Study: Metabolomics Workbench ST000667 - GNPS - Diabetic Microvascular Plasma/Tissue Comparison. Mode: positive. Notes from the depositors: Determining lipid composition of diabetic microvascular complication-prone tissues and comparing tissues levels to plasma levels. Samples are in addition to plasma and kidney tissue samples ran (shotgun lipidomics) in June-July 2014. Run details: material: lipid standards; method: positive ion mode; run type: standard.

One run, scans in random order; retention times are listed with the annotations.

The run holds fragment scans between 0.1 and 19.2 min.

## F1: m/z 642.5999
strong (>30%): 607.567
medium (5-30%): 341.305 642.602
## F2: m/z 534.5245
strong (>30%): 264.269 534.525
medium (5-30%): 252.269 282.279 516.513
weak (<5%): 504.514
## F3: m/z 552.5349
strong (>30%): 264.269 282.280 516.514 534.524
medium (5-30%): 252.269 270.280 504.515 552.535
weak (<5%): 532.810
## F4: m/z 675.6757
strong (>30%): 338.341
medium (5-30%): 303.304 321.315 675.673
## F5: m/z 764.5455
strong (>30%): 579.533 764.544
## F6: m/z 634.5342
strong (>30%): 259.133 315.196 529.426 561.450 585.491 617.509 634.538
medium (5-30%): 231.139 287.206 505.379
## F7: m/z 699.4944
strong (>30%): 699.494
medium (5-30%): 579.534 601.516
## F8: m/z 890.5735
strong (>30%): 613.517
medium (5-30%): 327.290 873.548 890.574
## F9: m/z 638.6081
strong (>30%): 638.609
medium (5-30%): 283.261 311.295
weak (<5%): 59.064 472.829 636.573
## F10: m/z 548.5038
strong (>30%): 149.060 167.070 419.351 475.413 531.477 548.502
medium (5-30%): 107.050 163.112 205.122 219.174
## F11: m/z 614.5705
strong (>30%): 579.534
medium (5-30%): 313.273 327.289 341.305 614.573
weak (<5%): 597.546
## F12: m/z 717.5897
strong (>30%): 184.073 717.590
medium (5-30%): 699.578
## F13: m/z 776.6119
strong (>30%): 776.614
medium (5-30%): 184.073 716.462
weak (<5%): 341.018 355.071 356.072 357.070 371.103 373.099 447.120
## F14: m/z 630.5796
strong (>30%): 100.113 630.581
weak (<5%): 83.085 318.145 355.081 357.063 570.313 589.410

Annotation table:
F1 (642.5999): Peaks explained: 607.567 C39H75O4+, 341.305 C21H41O3+. DG 18:0_18:0, C39H76O5, [M+NH4]+; diacylglycerol by its class-specific fragments. Observed at 8.9 min.
F2 (534.5245): The ion is C35H68NO2+. Likely class: Sphingolipids. Observed at 7.2 min.
F3 (552.5349): Level 3: Cer 18:1;O2/17:0 | C35H69NO3 | [M+H]+. Observed at 7.2 min.
F4 (675.6757): Peaks explained: 338.341 C22H44NO+, 321.315 C22H41O+, 303.304 C22H39+. The ion is C44H87N2O2+. Observed at 4.6 min.
F5 (764.5455): Level 3: PS 34:0 | C40H78NO10P | [M+H]+. Sum composition; the individual chains are not resolved. Observed at 8.6 min.
F6 (634.5342): C39H72NO5+; most likely C39H68O5 as [M+NH4]+. No structure assigned. Observed at 7.8 min.
F7 (699.4944): C37H73NaO8P+; most likely C37H73O8P as [M+Na]+. No structure assigned. Likely class: Glycerophospholipids. Observed at 7.6 min.
F8 (890.5735): Peaks explained: 873.548 C46H82O13P+, 613.517 C40H69O4+, 327.290 C20H39O3+. C46H85NO13P+; most likely C46H81O13P as [M+NH4]+. No structure assigned. Observed at 5.7 min.
F9 (638.6081): Assigned ions: 311.295 C20H39O2+, 283.261 C18H35O2+. The ion is C40H80NO4+. Observed at 6.8 min.
F10 (548.5038): Fragment formulas: 475.413 C31H55O3+, 419.351 C27H47O3+, 149.060 C9H9O2+. The ion is C35H66NO3+. Likely class: Fatty Acyls. Observed at 8.2 min.
F11 (614.5705): Peaks explained: 579.534 C37H71O4+, 341.305 C21H41O3+, 327.289 C20H39O3+, 313.273 C19H37O3+. DG 34:0, C37H72O5, [M+NH4]+; diacylglycerol by its class-specific fragments. Sum composition; the individual chains are not resolved. Observed at 8.5 min.
F12 (717.5897): SM 35:1;O2, C40H81N2O6P, [M+H]+; sphingomyelin by its class-specific fragments. Only the total of carbons and double bonds is known. Observed at 5.8 min.
F13 (776.6119): phosphatidylcholine; PC 35:0; C43H86NO8P; [M+H]+. Observed at 7.4 min.
F14 (630.5796): Lipid Cer 39:1;O2 (C39H77NO3, [M+Na]+); chains and positions are not fixed. This ion alone may not settle the call. Observed at 8.3 min.
